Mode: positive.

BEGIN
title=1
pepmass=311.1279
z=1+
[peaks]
137.0592 0.65 C8H9O2+, 187.0753 0.19 C12H11O2+, 191.0854 0.49 C15H11+, 218.0726 0.16 C16H10O+•, 219.0803 1.00 C16H11O+ (loss of C3H8O3), 220.0876 0.10 C16H12O+•, 236.0831 0.26 C16H12O2+•, 247.0753 0.31 C17H11O2+ (loss of C2H8O2), 251.1068 0.96 C17H15O2+ (loss of C2H4O2), 264.0782 0.18
265.0865 0.10, 279.1022 0.25, 281.0803 0.19 C17H13O4+ (loss of C2H6), 296.1043 0.18
END
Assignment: The ion is C19H19O4+. (p = 1.00). Elutes at 634 s.

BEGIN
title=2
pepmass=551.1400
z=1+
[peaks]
153.0178 0.30 C7H5O4+, 165.0179 0.04 C8H5O4+, 171.0284 0.15 C7H7O5+, 177.0542 0.45 C10H9O3+, 179.0334 0.10 C9H7O4+, 183.0287 0.04, 195.0285 0.15 C9H7O5+, 219.0277 0.04, 231.0286 0.08 C12H7O5+, 243.0288 0.03
261.0394 0.13 C13H9O6+, 285.0749 0.04 C16H13O5+, 303.0862 1.00 C16H15O6+, 315.0860 0.11 C17H15O6+
END
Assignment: Ion C25H27O14+, likely [M+H]+ of C25H26O14; structure open. (p = 0.96). Elutes at 635 s.
Candidates for C25H26O14 [M+H]+, with the chance of each: 0.19 COc1ccc(C2CC(=O)c3c(O)cc(OC4OC(COC(=O)CC(=O)O)C(O)C(O)C4O)cc3O2)cc1O (in silico); 0.81 not listed

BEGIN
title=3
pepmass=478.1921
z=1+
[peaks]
93.0695 0.13 C7H9+, 107.0851 0.07 C8H11+, 109.0644 0.09 C7H9O+, 121.0644 0.14 C8H9O+, 135.0801 0.09 C9H11O+, 147.1165 0.18 C11H15+, 157.1009 0.11 C12H13+, 171.1165 0.19 C13H15+, 175.1115 0.17 C12H15O+, 189.1272 0.35 C13H17O+
199.1114 0.32 C14H15O+, 207.1378 0.26 C13H19O2+, 217.1221 1.00 C14H17O2+, 235.1328 0.94 C14H19O3+
END
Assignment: Tentative composition C20H32NO12+. (p = 0.73). Elutes at 635 s.

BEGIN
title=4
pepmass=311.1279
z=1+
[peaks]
125.0956 0.09 C8H13O+, 137.0593 0.58 C8H9O2+, 187.0751 0.18 C12H11O2+, 191.0850 0.49 C15H11+, 218.0724 0.11 C16H10O+•, 219.0801 1.00 C16H11O+ (loss of C3H8O3), 220.0876 0.09, 236.0828 0.26 C16H12O2+•, 247.0750 0.31 C17H11O2+ (loss of C2H8O2), 251.1066 0.98 C17H15O2+ (loss of C2H4O2)
264.0779 0.18 C17H12O3+•, 279.1016 0.25 C18H15O3+ (loss of CH4O), 281.0809 0.17, 296.1041 0.15 C18H16O4+•
END
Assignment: The ion is C19H19O4+. (p = 1.00). Elutes at 637 s.

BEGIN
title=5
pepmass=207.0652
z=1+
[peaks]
89.0383 0.11 C7H5+, 91.0538 1.00 C7H7+, 118.0407 0.13 C8H6O+•, 119.0487 0.80 C8H7O+ (loss of C3H4O3), 132.0204 0.11, 135.0439 0.08 C8H7O2+ (loss of C3H4O2), 146.0363 0.15 C9H6O2+•, 147.0437 0.68 C9H7O2+ (loss of C2H4O2), 149.0230 0.20 C8H5O3+ (loss of C3H6O), 164.0472 0.08
174.0310 0.16 C10H6O3+•, 175.0391 0.11 C10H7O3+ (loss of CH4O), 179.0695 0.11 C10H11O3+ (loss of CO), 192.0414 0.23 C10H8O4+•
END
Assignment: The ion is C11H11O4+. Likely class: Cinnamic acids and derivatives. (p = 1.00). Elutes at 638 s.

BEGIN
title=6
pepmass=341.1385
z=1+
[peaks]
137.0596 1.00 C8H9O2+, 161.0595 0.14 C10H9O2+, 175.0753 0.43 C11H11O2+, 187.0754 0.13 C12H11O2+, 191.0856 0.12 C15H11+, 199.0753 0.14 C13H11O2+, 219.0804 0.27 C16H11O+, 231.0806 0.15 C17H11O+, 247.0756 0.11, 248.0831 0.12 C17H12O2+•
251.1069 0.43, 277.0863 0.10, 279.1019 0.12, 291.1015 0.11 C19H15O3+ (loss of CH6O2)
END
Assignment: The ion is C20H21O5+. (p = 1.00). Elutes at 638 s.
Candidates for C20H22O6 [M+H-H2O]+, with the chance of each: 0.10 Dehydrodiconiferyl alcohol, COc1cc(C2Oc3c(OC)cc(C=CCO)cc3C2CO)ccc1O; 0.03 COc1cc(C2Oc3cc(C=CCO)cc(OC)c3C2CO)ccc1O; 0.87 not listed

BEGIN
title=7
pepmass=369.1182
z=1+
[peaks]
81.0331 0.05 C5H5O+, 119.0485 0.13 C8H7O+, 147.0438 0.28 C9H7O2+, 152.1961 0.05, 153.1612 0.04, 175.0387 1.00 C10H7O3+, 179.0698 0.04 C10H11O3+, 186.2229 0.04, 207.0648 0.96 C11H11O4+, 351.2141 0.11
END
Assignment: The ion is C17H21O9+. (p = 1.00). Elutes at 639 s.

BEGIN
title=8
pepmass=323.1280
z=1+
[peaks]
137.0592 0.57 C8H9O2+, 161.0593 0.56 C10H9O2+, 199.0751 0.34 C13H11O2+, 203.0851 0.37 C16H11+, 231.0801 1.00 C17H11O+ (loss of C3H8O3), 248.0830 0.42 C17H12O2+•, 259.0751 0.62 C18H11O2+ (loss of C2H8O2), 260.0830 0.39 C18H12O2+•, 263.1063 0.67 C18H15O2+ (loss of C2H4O2), 276.0780 0.49 C18H12O3+•
277.0854 0.20 C18H13O3+ (loss of C2H6O), 291.1015 0.67 C19H15O3+ (loss of CH4O), 292.1094 0.16 C19H16O3+•, 293.0801 0.16 C18H13O4+ (loss of C2H6)
END
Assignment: The ion is C20H19O4+. (p = 1.00). Elutes at 639 s.

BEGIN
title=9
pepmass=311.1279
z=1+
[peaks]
121.0644 0.09 C8H9O+, 137.0592 0.54 C8H9O2+, 159.0800 0.09 C11H11O+, 187.0753 0.17 C12H11O2+, 191.0851 0.51 C15H11+, 218.0721 0.14 C16H10O+•, 219.0802 1.00 C16H11O+ (loss of C3H8O3), 236.0829 0.20 C16H12O2+•, 247.0749 0.28 C17H11O2+ (loss of C2H8O2), 251.1067 0.94 C17H15O2+ (loss of C2H4O2)
264.0778 0.17 C17H12O3+•, 279.1021 0.20, 281.0809 0.12, 296.1046 0.14
END
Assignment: The ion is C19H19O4+. (p = 1.00). Elutes at 641 s.

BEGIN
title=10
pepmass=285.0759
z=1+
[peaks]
124.0258 0.01, 196.1783 0.01, 225.0911 0.01, 242.0569 0.15 C14H10O4+•, 270.0175 0.01, 270.0520 0.22 C15H10O5+•, 285.0754 1.00 C16H13O5+ (precursor)
END
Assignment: The ion is C16H13O5+. (p = 1.00). Elutes at 641 s.

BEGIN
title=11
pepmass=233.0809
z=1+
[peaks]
128.0616 0.27 C10H8+•, 129.0693 0.88 C10H9+, 145.0643 0.26 C10H9O+ (loss of C3H4O3), 145.1006 0.34 C11H13+ (loss of C2O4), 157.0642 0.20 C11H9O+ (loss of C2H4O3), 160.0511 0.29 C10H8O2+•, 163.0749 0.31 C10H11O2+ (loss of C3H2O2), 163.1112 0.26, 173.0958 0.74, 174.0671 1.00 C11H10O2+•
175.0746 0.66 C11H11O2+ (loss of C2H2O2), 187.0749 0.53 C12H11O2+ (loss of CH2O2), 191.0702 0.23 C11H11O3+ (loss of C2H2O), 205.0851 0.20 C12H13O3+ (loss of CO)
END
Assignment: The ion is C13H13O4+. (p = 1.00). Elutes at 642 s.

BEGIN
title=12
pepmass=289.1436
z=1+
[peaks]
143.0854 0.07 C11H11+, 159.0802 0.10 C11H11O+, 172.0878 0.07, 173.0959 0.16 C12H13O+, 183.1165 0.09 C14H15+, 187.1112 0.08 C13H15O+, 201.1272 0.93 C14H17O+ (loss of C3H4O3), 211.1117 0.15 C15H15O+ (loss of C2H6O3), 214.0985 0.20 C14H14O2+•, 216.1136 0.07
219.1379 0.21 C14H19O2+ (loss of C3H2O2), 229.1220 1.00 C15H17O2+ (loss of C2H4O2), 243.1379 0.09 C16H19O2+ (loss of CH2O2), 289.1430 0.12 C17H21O4+ (precursor)
END
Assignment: The ion is C17H21O4+. (p = 1.00). Elutes at 642 s.

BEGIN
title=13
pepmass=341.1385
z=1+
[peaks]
137.0592 1.00 C8H9O2+, 161.0593 0.11 C10H9O2+, 175.0749 0.41 C11H11O2+, 187.0750 0.12 C12H11O2+, 199.0750 0.13 C13H11O2+, 219.0799 0.29 C16H11O+, 231.0799 0.15 C17H11O+, 247.0750 0.11 C17H11O2+ (loss of C3H10O3), 251.1062 0.39 C17H15O2+ (loss of C3H6O3), 259.0754 0.09 C18H11O2+ (loss of C2H10O3)
263.1077 0.10, 277.0858 0.11 C18H13O3+ (loss of C2H8O2), 279.1015 0.10 C18H15O3+ (loss of C2H6O2), 291.1017 0.11
END
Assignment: The ion is C20H21O5+. (p = 1.00). Elutes at 642 s.

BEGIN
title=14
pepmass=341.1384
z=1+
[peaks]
137.0229 0.18 C7H5O3+, 137.0592 1.00 C8H9O2+, 161.0593 0.14 C10H9O2+, 175.0750 0.41 C11H11O2+, 187.0748 0.24 C12H11O2+, 191.0847 0.12 C15H11+, 199.0750 0.12 C13H11O2+, 219.0802 0.29 C16H11O+, 231.0800 0.15 C17H11O+, 247.0752 0.14 C17H11O2+ (loss of C3H10O3)
248.0840 0.14, 251.1063 0.38 C17H15O2+ (loss of C3H6O3), 291.1009 0.19 C19H15O3+ (loss of CH6O2), 299.0551 0.25
END
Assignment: The ion is C20H21O5+. (p = 1.00). Elutes at 646 s.
Candidates for C20H22O6 [M+H-H2O]+, with the chance of each: 0.09 Dehydrodiconiferyl alcohol, COc1cc(C2Oc3c(OC)cc(C=CCO)cc3C2CO)ccc1O; 0.03 COc1cc(C2Oc3cc(C=CCO)cc(OC)c3C2CO)ccc1O; 0.88 not listed

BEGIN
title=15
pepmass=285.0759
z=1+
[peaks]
106.0989 0.01, 145.1009 0.01, 178.2246 0.01, 193.8604 0.01, 225.0923 0.01, 242.0570 0.17 C14H10O4+•, 270.0520 0.21 C15H10O5+•, 285.0754 1.00 C16H13O5+ (precursor)
END
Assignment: The ion is C16H13O5+. (p = 1.00). Elutes at 653 s.

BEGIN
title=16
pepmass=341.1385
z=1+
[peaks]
137.0591 1.00 C8H9O2+, 161.0597 0.14 C10H9O2+, 175.0747 0.42 C11H11O2+, 187.0751 0.22 C12H11O2+, 191.0848 0.13 C15H11+, 199.0751 0.17 C13H11O2+, 219.0799 0.33 C16H11O+, 231.0802 0.17 C17H11O+, 248.0822 0.12 C17H12O2+•, 251.1064 0.38 C17H15O2+ (loss of C3H6O3)
263.1066 0.14 C18H15O2+ (loss of C2H6O3), 276.0779 0.12 C18H12O3+•, 277.0854 0.13 C18H13O3+ (loss of C2H8O2), 291.1010 0.19 C19H15O3+ (loss of CH6O2)
END
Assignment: The ion is C20H21O5+. (p = 1.00). Elutes at 655 s.

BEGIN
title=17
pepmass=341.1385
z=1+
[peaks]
137.0592 1.00 C8H9O2+, 161.0596 0.12 C10H9O2+, 175.0748 0.48 C11H11O2+, 187.0751 0.14 C12H11O2+, 199.0749 0.12 C13H11O2+, 219.0800 0.31 C16H11O+, 231.0804 0.23 C17H11O+, 247.0745 0.13 C17H11O2+ (loss of C3H10O3), 248.0829 0.12 C17H12O2+•, 251.1064 0.49 C17H15O2+ (loss of C3H6O3)
259.0748 0.11 C18H11O2+ (loss of C2H10O3), 277.0858 0.11 C18H13O3+ (loss of C2H8O2), 279.1012 0.17 C18H15O3+ (loss of C2H6O2), 291.1016 0.11
END
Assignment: The ion is C20H21O5+. (p = 1.00). Elutes at 660 s.

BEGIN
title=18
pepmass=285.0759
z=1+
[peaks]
90.9279 0.01, 90.9489 0.01, 196.8771 0.01, 242.0294 0.01, 242.0570 0.16 C14H10O4+•, 270.0522 0.22 C15H10O5+•, 285.0755 1.00 C16H13O5+ (precursor)
END
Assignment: Ion C16H13O5+, likely [M+H]+ of C16H12O5; structure open. (p = 0.96). Elutes at 661 s.
Candidates, with the chance of each: 0.30 Obtusifolin, COc1c(O)c(C)cc2c1C(=O)c1c(O)cccc1C2=O as [M+H]+; 0.05 2-(3-hydroxy-4-methoxyphenyl)chromenylium-5,7-diol, COc1ccc(-c2ccc3c(O)cc(O)cc3[o+]2)cc1O as [M]+; 0.05 Genkwanin, COc1cc(O)c2c(=O)cc(-c3ccc(O)cc3)oc2c1 as [M+H]+; 0.60 not listed

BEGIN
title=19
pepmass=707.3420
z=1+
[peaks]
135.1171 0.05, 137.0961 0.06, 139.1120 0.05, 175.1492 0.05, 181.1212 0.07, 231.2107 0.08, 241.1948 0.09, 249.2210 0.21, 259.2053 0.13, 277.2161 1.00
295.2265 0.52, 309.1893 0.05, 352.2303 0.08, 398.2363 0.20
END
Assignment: No annotation. Elutes at 664 s.

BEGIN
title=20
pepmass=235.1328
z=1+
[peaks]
95.0486 0.23 C6H7O+, 95.0854 0.06 C7H11+, 107.0481 0.07 C7H7O+, 123.0436 1.00 C7H7O2+, 137.0589 0.07 C8H9O2+ (loss of C6H10O), 212.9226 0.06, 217.1215 0.06 C14H17O2+ (loss of H2O)
END
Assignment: The ion is C14H19O3+. (p = 0.99). Elutes at 671 s.

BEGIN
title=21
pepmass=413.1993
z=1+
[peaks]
97.0643 0.48 C6H9O+, 109.0645 0.38 C7H9O+, 133.1010 0.08 C10H13+, 171.1165 0.10 C13H15+, 173.1320 0.09 C13H17+, 189.1626 0.11 C14H21+, 201.1632 0.29 C15H21+, 229.1594 0.09, 253.1942 0.17 C19H25+, 271.2054 0.30 C19H27O+
279.2109 0.20, 297.2211 0.51, 315.2311 0.22 C21H31O2+ (loss of H2O4S), 333.2423 1.00 C21H33O3+ (loss of SO3)
END
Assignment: Ion C21H33O6S+, likely [M+H]+ of C21H32O6S; structure open. (p = 0.98). Elutes at 698 s.

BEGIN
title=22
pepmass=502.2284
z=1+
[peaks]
97.0277 0.03, 127.0384 0.04, 147.1165 0.26 C11H15+, 149.0589 0.03, 149.1320 0.21 C11H17+, 159.0286 0.03, 173.1319 0.10 C13H17+, 175.1476 0.04 C13H19+, 189.1265 0.02, 191.1425 0.04 C13H19O+
201.1271 0.12 C14H17O+, 207.1377 0.04, 219.1378 1.00 C14H19O2+, 237.1482 0.22 C14H21O3+
END
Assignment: Ion C23H36NO11+, likely [M+NH4]+ of C23H32O11; structure open. (p = 0.98). Elutes at 704 s.

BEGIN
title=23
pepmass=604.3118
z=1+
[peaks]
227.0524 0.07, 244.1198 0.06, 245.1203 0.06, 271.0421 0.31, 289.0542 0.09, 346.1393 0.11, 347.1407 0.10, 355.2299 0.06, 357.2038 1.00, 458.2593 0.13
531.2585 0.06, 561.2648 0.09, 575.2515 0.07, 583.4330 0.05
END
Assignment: Not annotated. Elutes at 707 s.

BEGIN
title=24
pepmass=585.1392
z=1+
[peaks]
137.0225 0.03, 177.0536 0.02, 255.0639 0.02, 283.0599 0.02, 285.0749 0.07 C16H13O5+, 351.0488 0.04, 415.0801 0.27 C24H15O7+, 416.0883 0.11 C24H16O7+•, 431.1113 0.42 C25H19O7+, 449.1229 0.04
535.1016 0.05 C31H19O9+ (loss of CH6O2), 552.1025 0.05, 567.1271 1.00 C32H23O10+ (loss of H2O)
END
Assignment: Ion C32H25O11+, likely [M+H]+ of C32H24O11; structure open. (p = 0.71). Elutes at 708 s.

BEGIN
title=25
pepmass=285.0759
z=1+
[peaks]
85.0446 0.01, 208.9714 0.01, 236.7955 0.01, 242.0294 0.01, 242.0569 0.15 C14H10O4+•, 270.0520 0.21 C15H10O5+•, 285.0754 1.00 C16H13O5+ (precursor)
END
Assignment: The ion is C16H13O5+. (p = 1.00). Elutes at 708 s.

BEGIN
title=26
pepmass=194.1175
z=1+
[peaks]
81.0331 0.14 C5H5O+, 81.0695 1.00 C6H9+, 83.0487 0.12 C5H7O+, 91.0538 0.66 C7H7+, 93.0695 0.82 C7H9+, 95.0488 0.14 C6H7O+ (loss of C5H9NO), 95.0850 0.38 C7H11+ (loss of C4H5NO2), 97.0645 0.09 C6H9O+ (loss of C5H7NO), 105.0694 0.27 C8H9+ (loss of C3H7NO2), 107.0851 0.41 C8H11+ (loss of C3H5NO2)
117.0695 0.21 C9H9+ (loss of C2H7NO2), 131.0852 0.26 C10H11+ (loss of CH5NO2), 133.1008 0.26 C10H13+ (loss of CH3NO2), 135.1163 0.27 C10H15+ (loss of CHNO2)
END
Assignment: The ion is C11H16NO2+. (p = 1.00). Elutes at 713 s.

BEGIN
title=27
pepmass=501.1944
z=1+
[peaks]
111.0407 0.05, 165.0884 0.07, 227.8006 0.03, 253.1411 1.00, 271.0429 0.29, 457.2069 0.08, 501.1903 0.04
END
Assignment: Not annotated. Elutes at 714 s.

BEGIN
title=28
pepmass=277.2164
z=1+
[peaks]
81.0694 0.50 C6H9+, 93.0694 0.41 C7H9+, 95.0849 0.51 C7H11+, 107.0852 0.58 C8H11+, 109.1008 0.58 C8H13+, 119.0852 0.54 C9H11+, 121.0280 1.00 C7H5O2+, 121.1005 0.75 C9H13+, 133.1008 0.68 C10H13+, 135.1164 0.64 C10H15+
137.0959 0.59 C9H13O+, 145.1009 0.45 C11H13+, 151.1116 0.66 C10H15O+, 175.1477 0.34 C13H19+
END
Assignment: The ion is C18H29O2+. (p = 1.00). Elutes at 722 s.

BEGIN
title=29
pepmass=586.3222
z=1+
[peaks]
85.0279 0.32 C4H5O2+, 97.0277 0.14 C5H5O2+, 105.0176 0.24 C3H5O4+, 109.0278 0.19 C6H5O2+, 127.0384 0.51 C6H7O3+, 145.0491 0.18 C6H9O4+, 149.1320 0.07 C11H17+, 159.0282 0.26 C6H7O5+, 175.1476 0.13 C13H19+, 231.0497 0.12 C9H11O7+
257.2263 1.00 C19H29+, 275.2384 0.12, 285.2215 0.09, 321.2416 0.12 C20H33O3+
END
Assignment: Ion C29H48NO11+, likely [M+NH4]+ of C29H44O11; structure open. (p = 0.96). Elutes at 736 s.

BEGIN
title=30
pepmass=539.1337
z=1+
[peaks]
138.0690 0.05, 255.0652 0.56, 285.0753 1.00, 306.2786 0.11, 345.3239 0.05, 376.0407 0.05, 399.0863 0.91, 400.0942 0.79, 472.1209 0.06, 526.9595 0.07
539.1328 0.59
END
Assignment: No annotation. Elutes at 744 s.

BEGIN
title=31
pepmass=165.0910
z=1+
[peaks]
91.0538 0.09 C7H7+ (loss of C3H6O2), 93.0694 0.07, 95.0487 0.15 C6H7O+ (loss of C4H6O), 103.0537 0.19 C8H7+ (loss of C2H6O2), 105.0442 0.03, 105.0694 1.00 C8H9+ (loss of C2H4O2), 106.0772 0.08, 117.0693 0.03 C9H9+ (loss of CH4O2), 119.0850 0.34 C9H11+ (loss of CH2O2), 121.1007 0.36 C9H13+ (loss of CO2)
123.0800 0.17, 133.0756 0.07, 147.0802 0.07
END
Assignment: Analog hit: 6-Methylcoumarin | Cc1ccc2oc(=O)ccc2c1 | [M+H]+ | delta +4.0313 | +H4. That gives C10H12O2 ([M+H]+). Probably four more hydrogens; the site is not known. Treat the relationship as a lead only. Elutes at 754 s.

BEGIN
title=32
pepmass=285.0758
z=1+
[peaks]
105.0688 0.01 C8H9+, 115.0669 0.01, 154.9922 0.01, 187.0387 0.02 C11H7O3+ (loss of C5H6O2), 242.0570 0.16 C14H10O4+•, 270.0521 0.22 C15H10O5+•, 285.0755 1.00 C16H13O5+ (precursor)
END
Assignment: The ion is C16H13O5+. (p = 1.00). Elutes at 758 s.
Candidates, with the chance of each: 0.13 2-(3-hydroxy-4-methoxyphenyl)chromenylium-5,7-diol, COc1ccc(-c2ccc3c(O)cc(O)cc3[o+]2)cc1O as [M]+; 0.08 Obtusifolin, COc1c(O)c(C)cc2c1C(=O)c1c(O)cccc1C2=O as [M+H]+; 0.05 Genkwanin, COc1cc(O)c2c(=O)cc(-c3ccc(O)cc3)oc2c1 as [M+H]+; 0.74 not listed

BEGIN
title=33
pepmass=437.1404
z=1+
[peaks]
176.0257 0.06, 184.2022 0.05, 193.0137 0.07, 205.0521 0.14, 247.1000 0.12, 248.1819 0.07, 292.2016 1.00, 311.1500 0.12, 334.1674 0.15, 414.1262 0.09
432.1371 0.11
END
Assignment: Unknown. Elutes at 766 s.

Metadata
Organism: Sorghum bicolor
Instrument: Orbitrap Fusion
Preparation in this study: Roots ground under dry ice, methanol-chloroform-water extraction, polar phase concentrated 5x; Acquity HSS T3 UPLC, water/acetonitrile with formic acid, Orbitrap Fusion, positive ESI, data-dependent HCD MS2.
Sample metadata: method: HSS T3 reversed-phase LC, positive ESI, Orbitrap Fusion; strain: accession PI29; material: root
Data set: Sorghum Root Metabolomics
